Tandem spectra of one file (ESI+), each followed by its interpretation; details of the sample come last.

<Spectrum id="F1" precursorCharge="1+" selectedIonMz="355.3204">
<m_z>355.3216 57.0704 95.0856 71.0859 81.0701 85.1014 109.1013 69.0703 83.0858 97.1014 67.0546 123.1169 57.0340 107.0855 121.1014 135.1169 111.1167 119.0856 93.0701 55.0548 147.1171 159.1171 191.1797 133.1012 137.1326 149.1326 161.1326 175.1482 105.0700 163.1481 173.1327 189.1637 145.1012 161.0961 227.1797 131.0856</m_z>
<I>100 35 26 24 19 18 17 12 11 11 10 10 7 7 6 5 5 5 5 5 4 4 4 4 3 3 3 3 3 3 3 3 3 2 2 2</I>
<annotation>"precursor" "C4H9+" "C7H11+" "C5H11+" "C6H9+" "C6H13+" "C8H13+" "C5H9+" "C6H11+" "C7H13+" "C5H7+" "" "C3H5O+" "C8H11+" "" "" "C8H15+" "C9H11+" "C7H9+" "C4H7+" "" "" "C14H23+ (C8H20O3 lost)" "" "C10H17+" "C11H17+" "" "C13H19+ (C9H24O3 lost)" "C8H9+" "C12H19+ (C10H24O3 lost)" "" "C14H21+ (C8H22O3 lost)" "" "" "" "C10H11+"</annotation>
</Spectrum>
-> Ion formula C22H43O3+; adduct and structure open. Class: Glycerolipids. Retention time: 7.3 min.

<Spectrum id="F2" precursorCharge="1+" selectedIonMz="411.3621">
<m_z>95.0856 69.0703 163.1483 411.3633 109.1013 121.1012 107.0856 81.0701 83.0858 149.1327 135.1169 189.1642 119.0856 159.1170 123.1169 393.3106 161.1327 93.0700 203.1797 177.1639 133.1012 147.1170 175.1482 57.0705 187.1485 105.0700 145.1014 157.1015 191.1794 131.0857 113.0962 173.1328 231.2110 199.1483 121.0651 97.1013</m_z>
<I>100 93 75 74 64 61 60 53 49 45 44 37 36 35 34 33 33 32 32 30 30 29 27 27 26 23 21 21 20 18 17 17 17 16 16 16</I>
<annotation>"C7H11+" "C5H9+" "C12H19+" "precursor" "C8H13+" "" "C8H11+" "C6H9+" "C6H11+" "C11H17+" "" "C14H21+" "C9H11+" "" "" "" "" "C7H9+" "C15H23+" "C13H21+" "" "" "C13H19+" "C4H9+" "C14H19+" "C8H9+" "" "C12H13+" "C14H23+" "C10H11+" "" "" "" "C15H19+" "C8H9O+" "C7H13+"</annotation>
</Spectrum>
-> Level 3: related to the [M+H-H2O]+ ion of Dipterocarpol, CC(C)=CCCC(C)(O)C1CCC2(C)C1CCC1C3(C)CCC(=O)C(C)(C)C3CCC12C, with -CH2 (-14.0157 Da). That gives C29H47O+. The scaffold is a hypothesis. Retention time: 7.7 min.

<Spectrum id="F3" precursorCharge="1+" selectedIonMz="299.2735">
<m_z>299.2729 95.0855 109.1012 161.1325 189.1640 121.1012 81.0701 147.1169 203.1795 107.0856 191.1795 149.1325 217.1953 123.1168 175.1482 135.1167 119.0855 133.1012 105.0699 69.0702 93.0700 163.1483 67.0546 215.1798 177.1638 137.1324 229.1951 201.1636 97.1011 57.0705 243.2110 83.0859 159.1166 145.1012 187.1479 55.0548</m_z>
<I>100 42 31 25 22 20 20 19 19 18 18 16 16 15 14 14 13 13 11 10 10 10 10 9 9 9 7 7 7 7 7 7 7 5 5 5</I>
<annotation>"precursor" "C7H11+" "C8H13+ (C14H22 lost)" "" "C14H21+ (C8H14 lost)" "" "C6H9+" "" "C15H23+ (C7H12 lost)" "C8H11+ (C14H24 lost)" "C14H23+ (C8H12 lost)" "C11H17+ (C11H18 lost)" "C16H25+ (C6H10 lost)" "" "C13H19+ (C9H16 lost)" "" "C9H11+ (C13H24 lost)" "" "C8H9+ (C14H26 lost)" "C5H9+" "C7H9+" "C12H19+ (C10H16 lost)" "C5H7+" "C16H23+ (C6H12 lost)" "C13H21+ (C9H14 lost)" "C10H17+ (C12H18 lost)" "C17H25+ (C5H10 lost)" "C15H21+ (C7H14 lost)" "C7H13+" "C4H9+" "C18H27+ (C4H8 lost)" "C6H11+" "" "" "C14H19+ (C8H16 lost)" "C4H7+"</annotation>
</Spectrum>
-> Ion formula C22H35+; adduct and structure open. Retention time: 7.1 min.

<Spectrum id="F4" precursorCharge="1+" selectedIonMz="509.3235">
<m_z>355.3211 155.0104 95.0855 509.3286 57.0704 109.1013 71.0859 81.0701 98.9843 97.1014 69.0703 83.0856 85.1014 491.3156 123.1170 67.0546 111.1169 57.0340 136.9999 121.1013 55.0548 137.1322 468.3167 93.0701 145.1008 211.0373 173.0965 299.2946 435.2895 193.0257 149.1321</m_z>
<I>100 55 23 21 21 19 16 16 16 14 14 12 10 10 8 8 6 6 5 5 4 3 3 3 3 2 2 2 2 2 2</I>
<annotation>"C22H43O3+ (C8H3NaO2 lost)" "" "C7H11+" "precursor" "C4H9+" "C8H13+" "C5H11+" "C6H9+" "" "C7H13+" "C5H9+" "C6H11+" "C6H13+" "" "" "C5H7+" "C8H15+" "C3H5O+" "" "" "C4H7+" "" "" "" "" "" "" "" "" "" ""</annotation>
</Spectrum>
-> Ion formula C30H46NaO5+; adduct and structure open. This ion alone may not settle the call. Retention time: 7.3 min.

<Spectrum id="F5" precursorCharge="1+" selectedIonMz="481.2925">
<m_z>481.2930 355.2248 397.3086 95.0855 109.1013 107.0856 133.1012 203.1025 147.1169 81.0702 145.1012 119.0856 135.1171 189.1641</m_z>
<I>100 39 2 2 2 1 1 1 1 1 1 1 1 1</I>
<annotation>"precursor" "C21H32NaO3+ (C7H10O2 lost)" "C25H42NaO2+ (C3O3 lost)" "C7H11+" "" "" "" "" "" "" "" "" "" ""</annotation>
</Spectrum>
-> C28H42NaO5+; most likely C28H42O5 as [M+Na]+. No structure assigned. Retention time: 7.8 min.

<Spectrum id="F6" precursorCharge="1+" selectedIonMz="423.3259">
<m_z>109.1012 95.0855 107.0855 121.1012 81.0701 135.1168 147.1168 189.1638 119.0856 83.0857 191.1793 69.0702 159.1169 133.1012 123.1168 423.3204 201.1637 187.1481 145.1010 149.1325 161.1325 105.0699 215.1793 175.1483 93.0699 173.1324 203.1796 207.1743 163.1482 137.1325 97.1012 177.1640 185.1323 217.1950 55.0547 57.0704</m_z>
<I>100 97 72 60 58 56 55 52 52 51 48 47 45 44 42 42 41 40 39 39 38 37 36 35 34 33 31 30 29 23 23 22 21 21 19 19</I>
<annotation>"C8H13+" "C7H11+" "C8H11+" "" "C6H9+" "" "" "C14H21+" "C9H11+" "C6H11+" "C14H23+" "C5H9+" "" "" "" "" "C15H21+" "C14H19+" "" "C11H17+" "" "C8H9+" "C16H23+" "C13H19+" "C7H9+" "" "C15H23+" "" "C12H19+" "C10H17+" "C7H13+" "C13H21+" "C14H17+" "C16H25+" "C4H7+" "C4H9+"</annotation>
</Spectrum>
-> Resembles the [M+H-H2O]+ spectrum of Katonic acid methyl ester (COC(=O)C1(C)CCC2(C)CCC3(C)C(=CCC4C5(C)CCC(O)C(C)(C)C5CCC43C)C2C1, m/z 453.3727); the precursor differs by -C2H6. Ion formula C29H43O2+. The scaffold is a hypothesis. Retention time: 7.4 min.

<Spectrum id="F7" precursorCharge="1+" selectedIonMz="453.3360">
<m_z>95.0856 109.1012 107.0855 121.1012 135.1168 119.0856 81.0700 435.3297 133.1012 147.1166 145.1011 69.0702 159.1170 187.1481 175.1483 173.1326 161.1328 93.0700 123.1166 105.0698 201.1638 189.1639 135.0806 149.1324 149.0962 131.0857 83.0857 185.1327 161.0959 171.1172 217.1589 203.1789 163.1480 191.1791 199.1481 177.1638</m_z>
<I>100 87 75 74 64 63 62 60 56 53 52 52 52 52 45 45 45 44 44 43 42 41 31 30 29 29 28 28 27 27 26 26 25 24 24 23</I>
<annotation>"C7H11+" "C8H13+" "C8H11+" "" "" "C9H11+" "C6H9+" "" "" "" "" "C5H9+" "" "C14H19+" "C13H19+" "" "" "C7H9+" "" "C8H9+" "C15H21+" "C14H21+" "C9H11O+" "C11H17+" "C10H13O+" "C10H11+" "C6H11+" "C14H17+" "C11H13O+" "C13H15+" "C15H21O+" "" "C12H19+" "" "C15H19+" ""</annotation>
</Spectrum>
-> [M+H-H2O]+ of enoxolone (C30H46O4); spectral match. CC1(C(=O)O)CCC2(C)CCC3(C)C(=CC(=O)C4C5(C)CCC(O)C(C)(C)C5CCC43C)C2C1. (Lipids and lipid-like molecules / Prenol lipids). Retention time: 7.2 min.

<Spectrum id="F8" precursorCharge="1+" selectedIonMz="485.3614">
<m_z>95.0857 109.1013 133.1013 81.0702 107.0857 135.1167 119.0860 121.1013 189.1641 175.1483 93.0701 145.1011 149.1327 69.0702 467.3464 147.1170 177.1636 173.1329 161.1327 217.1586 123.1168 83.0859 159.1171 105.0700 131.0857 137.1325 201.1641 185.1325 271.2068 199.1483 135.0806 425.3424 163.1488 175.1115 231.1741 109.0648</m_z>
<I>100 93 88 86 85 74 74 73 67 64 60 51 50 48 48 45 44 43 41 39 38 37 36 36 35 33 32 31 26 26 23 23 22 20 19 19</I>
<annotation>"C7H11+" "C8H13+" "" "C6H9+" "C8H11+" "" "C9H11+" "" "C14H21+" "C13H19+" "C7H9+" "" "C11H17+" "C5H9+" "" "" "C13H21+" "" "" "C15H21O+" "" "C6H11+" "" "C8H9+" "C10H11+" "" "" "" "" "C15H19+" "C9H11O+" "" "" "C12H15O+" "" "C7H9O+"</annotation>
</Spectrum>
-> C31H48O4, [M+H]+: COC(=O)C1(C)CCC2(C)CCC3(C)C(=C2C1)CC(=O)C1C2(C)CCC(O)C(C)(C)C2CCC13C or an isomer (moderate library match). Could also be Methyl glycyrrhetinate (COC(=O)C1(C)CCC2(C)CCC3(C)C(=CC(=O)C4C5(C)CCC(O)C(C)(C)C5CCC43C)C2C1). Retention time: 7.6 min.

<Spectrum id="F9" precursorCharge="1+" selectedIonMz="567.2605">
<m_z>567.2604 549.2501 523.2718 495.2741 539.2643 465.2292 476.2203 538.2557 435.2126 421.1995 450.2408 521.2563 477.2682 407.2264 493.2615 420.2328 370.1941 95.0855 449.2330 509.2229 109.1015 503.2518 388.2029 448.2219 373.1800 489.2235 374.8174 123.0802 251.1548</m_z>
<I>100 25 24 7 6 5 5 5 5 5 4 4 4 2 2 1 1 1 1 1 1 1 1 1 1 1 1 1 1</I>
<annotation>"precursor" "C33H33N4O4+ (H2O lost)" "C32H35N4O3+ (CO2 lost)" "C31H35N4O2+ (C2O3 lost)" "C32H35N4O4+ (CO lost)" "C29H29N4O2+ (C4H6O3 lost)" "C30H28N4O2+•" "" "" "C24H27N3O4+•" "" "C32H33N4O3+ (CH2O2 lost)" "" "" "" "C30H30NO+ (C3H5N3O4 lost)" "" "C7H11+" "" "" "C8H13+" "" "C24H26N3O2+ (C9H9NO3 lost)" "" "" "" "" "" ""</annotation>
</Spectrum>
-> C33H35N4O5+; most likely C33H34N4O5 as [M+H]+. No structure assigned. Class: Tetrapyrroles and derivatives. Retention time: 7.8 min.
Chance of each structure for C33H34N4O5 [M+H]+: 8% C=Cc1c2[nH]c(c1C)C=C1NC(=C3c4[nH]c(c(C)c4C(=O)C3C(=O)O)C=c3[nH]c(c(C)c3C)=C2)C(CCC(=O)O)C1C; 4% C=CC1=c2cc(C)c([nH]2)=Cc2[nH]c(c(CCC(=O)O)c2C)C=c2[nH]c(c(C)c2CCC(=O)O)=C(C=O)c2cc(C)c1[nH]2; 88% not listed

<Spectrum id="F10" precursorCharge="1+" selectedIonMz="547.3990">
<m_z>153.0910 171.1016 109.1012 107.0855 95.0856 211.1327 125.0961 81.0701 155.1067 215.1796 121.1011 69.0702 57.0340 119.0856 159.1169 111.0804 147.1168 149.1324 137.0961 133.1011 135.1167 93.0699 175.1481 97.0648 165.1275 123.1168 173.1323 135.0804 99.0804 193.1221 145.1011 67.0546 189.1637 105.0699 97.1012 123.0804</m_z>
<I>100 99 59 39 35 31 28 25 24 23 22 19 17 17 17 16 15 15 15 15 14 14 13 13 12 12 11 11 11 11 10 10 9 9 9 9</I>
<annotation>"C9H13O2+" "C9H15O3+" "C8H13+" "C8H11+" "C7H11+" "C12H19O3+" "C8H13O+" "C6H9+" "C9H15O2+" "C16H23+" "" "C5H9+" "C3H5O+" "C9H11+" "" "C7H11O+" "" "C11H17+" "C9H13O+" "" "" "C7H9+" "C13H19+" "C6H9O+" "C11H17O+" "" "" "C9H11O+" "C6H11O+" "C12H17O2+" "" "C5H7+" "C14H21+" "C8H9+" "C7H13+" "C8H11O+"</annotation>
</Spectrum>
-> Ion formula C33H55O6+; adduct and structure open. Retention time: 7.4 min.

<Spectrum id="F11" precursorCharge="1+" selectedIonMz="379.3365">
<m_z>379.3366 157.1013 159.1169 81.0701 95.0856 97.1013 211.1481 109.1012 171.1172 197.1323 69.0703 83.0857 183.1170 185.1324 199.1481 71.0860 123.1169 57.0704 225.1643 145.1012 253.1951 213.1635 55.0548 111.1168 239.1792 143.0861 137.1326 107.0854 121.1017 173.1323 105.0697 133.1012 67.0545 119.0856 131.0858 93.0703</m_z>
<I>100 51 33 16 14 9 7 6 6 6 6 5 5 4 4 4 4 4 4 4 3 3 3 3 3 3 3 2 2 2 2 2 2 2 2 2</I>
<annotation>"precursor" "C12H13+" "" "C6H9+" "C7H11+" "C7H13+" "C16H19+ (C12H24 lost)" "C8H13+" "C13H15+" "C15H17+ (C13H26 lost)" "C5H9+" "C6H11+" "C14H15+ (C14H28 lost)" "C14H17+ (C14H26 lost)" "C15H19+ (C13H24 lost)" "C5H11+" "" "C4H9+" "C17H21+ (C11H22 lost)" "" "C19H25+ (C9H18 lost)" "C16H21+ (C12H22 lost)" "C4H7+" "C8H15+" "C18H23+ (C10H20 lost)" "C11H11+" "C10H17+" "C8H11+" "" "" "C8H9+" "" "" "" "" ""</annotation>
</Spectrum>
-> Ion formula C28H43+; adduct and structure open. Retention time: 7.9 min.
Chance of each structure: 11% Cc1c2c(cc3c1CCC1(C)C3CCC1C(C)CCC(C)C(C)C)CC(O)CC2 as [M+H-H2O]+; 5% CC(C)C(C)CCC(C)C1CCC2C3=C(CCC21C)C1(C)CCC(O)CC1=CC3O as [M+H-2H2O]+ (in silico); 84% not listed

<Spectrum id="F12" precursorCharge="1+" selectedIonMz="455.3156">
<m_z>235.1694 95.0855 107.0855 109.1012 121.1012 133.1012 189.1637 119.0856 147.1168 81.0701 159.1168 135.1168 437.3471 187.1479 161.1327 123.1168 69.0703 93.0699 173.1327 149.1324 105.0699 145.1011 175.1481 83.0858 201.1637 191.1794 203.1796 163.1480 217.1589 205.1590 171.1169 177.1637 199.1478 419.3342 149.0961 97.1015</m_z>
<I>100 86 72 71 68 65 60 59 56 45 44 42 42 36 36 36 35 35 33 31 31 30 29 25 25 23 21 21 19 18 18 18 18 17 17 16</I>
<annotation>"C15H23O2+" "C7H11+" "C8H11+" "C8H13+" "" "" "C14H21+" "C9H11+" "" "C6H9+" "" "" "" "C14H19+" "" "" "C5H9+" "C7H9+" "" "C11H17+" "C8H9+" "" "C13H19+" "" "" "C14H23+" "" "C12H19+" "C15H21O+" "" "C13H15+" "C13H21+" "C15H19+" "" "C10H13O+" ""</annotation>
</Spectrum>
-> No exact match. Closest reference: Enoxolone, CC1(C(=O)O)CCC2(C)CCC3(C)C(=C2C1)CC(=O)C1C2(C)CCC(O)C(C)(C)C2CCC13C ([M+H]+ 471.3469), shifted by -16.0313 (-CH4). Likely C29H42O4, observed as [M+H]+. Treat the relationship as a lead only. Retention time: 7.6 min.

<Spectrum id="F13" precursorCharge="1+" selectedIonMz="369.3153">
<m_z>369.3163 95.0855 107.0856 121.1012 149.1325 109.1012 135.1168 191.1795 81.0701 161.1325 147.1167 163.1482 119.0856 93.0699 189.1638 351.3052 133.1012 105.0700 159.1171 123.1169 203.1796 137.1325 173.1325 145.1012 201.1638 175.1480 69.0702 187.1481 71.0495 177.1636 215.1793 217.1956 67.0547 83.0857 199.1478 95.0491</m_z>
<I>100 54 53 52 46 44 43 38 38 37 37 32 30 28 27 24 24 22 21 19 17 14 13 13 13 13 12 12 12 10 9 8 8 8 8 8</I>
<annotation>"precursor" "C7H11+" "C8H11+" "" "C11H17+" "C8H13+" "" "C14H23+ (C12H18O lost)" "C6H9+" "" "" "C12H19+" "C9H11+" "C7H9+" "C14H21+ (C12H20O lost)" "C26H39+ (H2O lost)" "" "C8H9+" "" "" "C15H23+ (C11H18O lost)" "C10H17+" "" "" "C15H21+ (C11H20O lost)" "C13H19+ (C13H22O lost)" "C5H9+" "C14H19+ (C12H22O lost)" "C4H7O+" "C13H21+ (C13H20O lost)" "C16H23+ (C10H18O lost)" "C16H25+ (C10H16O lost)" "C5H7+" "C6H11+" "C15H19+ (C11H22O lost)" ""</annotation>
</Spectrum>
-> Level 3: related to the [M+H-H2O]+ ion of 24(S)-hydroxycholesterol, CC(C)C(O)CCC(C)C1CCC2C3CC=C4CC(O)CCC4(C)C3CCC12C, with -CH4 (-16.0313 Da). That gives C26H41O+. Retention time: 7.5 min.

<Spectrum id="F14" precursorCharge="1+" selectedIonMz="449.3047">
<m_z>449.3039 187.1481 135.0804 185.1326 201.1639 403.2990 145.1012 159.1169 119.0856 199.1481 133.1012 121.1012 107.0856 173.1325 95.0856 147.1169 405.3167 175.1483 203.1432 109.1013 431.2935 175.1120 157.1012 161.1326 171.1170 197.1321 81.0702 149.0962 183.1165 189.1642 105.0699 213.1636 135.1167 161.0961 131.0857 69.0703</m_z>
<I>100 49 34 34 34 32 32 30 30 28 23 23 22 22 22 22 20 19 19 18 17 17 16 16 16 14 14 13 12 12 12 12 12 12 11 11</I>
<annotation>"precursor" "C14H19+" "C9H11O+" "C14H17+" "C15H21+" "C29H39O+ (CH2O2 lost)" "" "" "C9H11+" "C15H19+" "" "" "C8H11+" "" "C7H11+" "" "" "C13H19+" "" "C8H13+" "C30H39O2+ (H2O lost)" "C12H15O+" "C12H13+" "" "C13H15+" "C15H17+" "C6H9+" "C10H13O+" "C14H15+" "C14H21+" "C8H9+" "" "" "C11H13O+" "C10H11+" "C5H9+"</annotation>
</Spectrum>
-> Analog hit: enoxolone | CC1(C(=O)O)CCC2(C)CCC3(C)C(=CC(=O)C4C5(C)CCC(O)C(C)(C)C5CCC43C)C2C1 | [M+H-H2O]+ | delta -4.0313 | -H4. Ion formula C30H41O3+. Treat the relationship as a lead only. Retention time: 7.2 min.

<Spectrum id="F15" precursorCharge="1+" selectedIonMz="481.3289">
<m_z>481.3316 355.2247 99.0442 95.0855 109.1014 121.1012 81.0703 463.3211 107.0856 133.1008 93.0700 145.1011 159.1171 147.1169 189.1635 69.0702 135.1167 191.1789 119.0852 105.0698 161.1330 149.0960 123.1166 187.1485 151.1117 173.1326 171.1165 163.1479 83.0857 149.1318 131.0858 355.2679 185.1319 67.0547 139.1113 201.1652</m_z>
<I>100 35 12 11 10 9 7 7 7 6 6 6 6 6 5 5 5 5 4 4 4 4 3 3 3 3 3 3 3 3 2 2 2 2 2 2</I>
<annotation>"precursor" "C21H32NaO3+ (C8H14O lost)" "C5H7O2+" "C7H11+" "C8H13+" "" "C6H9+" "" "C8H11+" "" "C7H9+" "" "" "" "C14H21+" "C5H9+" "" "C14H23+" "C9H11+" "C8H9+" "" "C10H13O+" "" "C14H19+" "C10H15O+" "" "C13H15+" "C12H19+" "C6H11+" "C11H17+" "C10H11+" "" "C14H17+" "C5H7+" "C9H15O+" ""</annotation>
</Spectrum>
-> Ion formula C29H46NaO4+; adduct and structure open. This ion alone may not settle the call. Retention time: 7.4 min.

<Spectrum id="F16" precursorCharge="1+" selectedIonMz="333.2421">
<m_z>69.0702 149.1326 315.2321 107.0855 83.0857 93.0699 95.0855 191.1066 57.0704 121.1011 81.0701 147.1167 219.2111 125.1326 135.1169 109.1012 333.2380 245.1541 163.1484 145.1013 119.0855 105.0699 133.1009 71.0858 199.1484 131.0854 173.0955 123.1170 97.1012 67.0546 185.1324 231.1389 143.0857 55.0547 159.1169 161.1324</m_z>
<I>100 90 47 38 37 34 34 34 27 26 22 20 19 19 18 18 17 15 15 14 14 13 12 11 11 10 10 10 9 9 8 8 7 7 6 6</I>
<annotation>"C5H9+" "C11H17+ (C10H16O3 lost)" "C21H31O2+ (H2O lost)" "C8H11+" "C6H11+" "C7H9+" "C7H11+" "C12H15O2+ (C9H18O lost)" "C4H9+" "" "C6H9+" "" "" "" "" "C8H13+" "" "" "C12H19+ (C9H14O3 lost)" "" "C9H11+" "C8H9+" "" "C5H11+" "C15H19+ (C6H14O3 lost)" "C10H11+" "" "" "C7H13+" "C5H7+" "C14H17+ (C7H16O3 lost)" "C15H19O2+ (C6H14O lost)" "C11H11+ (C10H22O3 lost)" "C4H7+" "" ""</annotation>
</Spectrum>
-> Level 3: related to FA 18:4, with +C3H4O (+56.0262 Da). That gives C21H32O3 ([M+H]+). The formula is firmer than the structure. Retention time: 7.5 min.

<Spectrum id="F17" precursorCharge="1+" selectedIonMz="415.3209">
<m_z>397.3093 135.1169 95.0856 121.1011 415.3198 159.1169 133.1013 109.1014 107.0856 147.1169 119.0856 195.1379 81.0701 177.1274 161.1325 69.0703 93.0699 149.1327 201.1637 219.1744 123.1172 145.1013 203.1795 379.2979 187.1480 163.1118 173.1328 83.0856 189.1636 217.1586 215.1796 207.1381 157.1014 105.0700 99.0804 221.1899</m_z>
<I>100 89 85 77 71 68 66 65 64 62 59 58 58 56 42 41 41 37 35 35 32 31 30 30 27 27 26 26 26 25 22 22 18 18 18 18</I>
<annotation>"" "" "C7H11+" "" "precursor" "" "" "C8H13+" "C8H11+" "" "C9H11+" "C12H19O2+" "C6H9+" "C12H17O+" "" "" "C7H9+" "C11H17+" "C15H21+" "C15H23O+ (C12H20O2 lost)" "" "" "C15H23+" "" "C14H19+" "C11H15O+" "" "C6H11+" "C14H21+" "C15H21O+ (C12H22O2 lost)" "" "C13H19O2+" "" "C8H9+" "" "C15H25O+ (C12H18O2 lost)"</annotation>
</Spectrum>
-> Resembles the [M+H-2H2O]+ spectrum of Obeticholic acid (CCC1C(O)C2C3CCC(C(C)CCC(=O)O)C3(C)CCC2C2(C)CCC(O)CC12, m/z 385.3101); the precursor differs by +CH2O. Ion formula C27H43O3+. The link is tentative. Retention time: 7.6 min.

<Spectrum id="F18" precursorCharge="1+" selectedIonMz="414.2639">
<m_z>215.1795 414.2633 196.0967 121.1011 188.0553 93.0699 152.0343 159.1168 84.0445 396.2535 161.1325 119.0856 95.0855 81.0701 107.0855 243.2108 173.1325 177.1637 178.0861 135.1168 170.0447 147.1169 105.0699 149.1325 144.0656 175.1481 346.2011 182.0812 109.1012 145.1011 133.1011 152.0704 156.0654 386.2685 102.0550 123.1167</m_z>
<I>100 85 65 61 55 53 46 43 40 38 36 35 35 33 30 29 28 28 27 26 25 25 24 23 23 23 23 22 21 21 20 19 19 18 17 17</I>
<annotation>"C16H23+ (C9H13NO4 lost)" "precursor" "C10H14NO3+" "" "" "C7H9+" "C7H6NO3+" "" "C4H6NO+" "C25H34NO3+ (H2O lost)" "" "C9H11+" "C7H11+" "C6H9+" "C8H11+" "C18H27+ (C7H9NO4 lost)" "" "C13H21+" "C10H12NO2+" "" "C7H8NO4+" "" "C8H9+" "C11H17+" "C6H10NO3+" "C13H19+" "" "C9H12NO3+" "C8H13+" "" "" "C8H10NO2+" "C7H10NO3+" "C24H36NO3+ (CO lost)" "" ""</annotation>
</Spectrum>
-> Level 3: related to the [M+H]+ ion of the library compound, CC=CC1C(C)=CC2CCC(C)CC2C1(C)C(=O)c1c(O)c(CO)n(C)c1O, with +C2H2 (+26.0157 Da). Ion C25H36NO4+, neutral C25H35NO4. Likely change: C2H2 more (two carbons and a double bond). The scaffold is a hypothesis. Retention time: 7.5 min.

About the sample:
Source given for the study: environmental samples
Acquired on: Q Exactive
Sample: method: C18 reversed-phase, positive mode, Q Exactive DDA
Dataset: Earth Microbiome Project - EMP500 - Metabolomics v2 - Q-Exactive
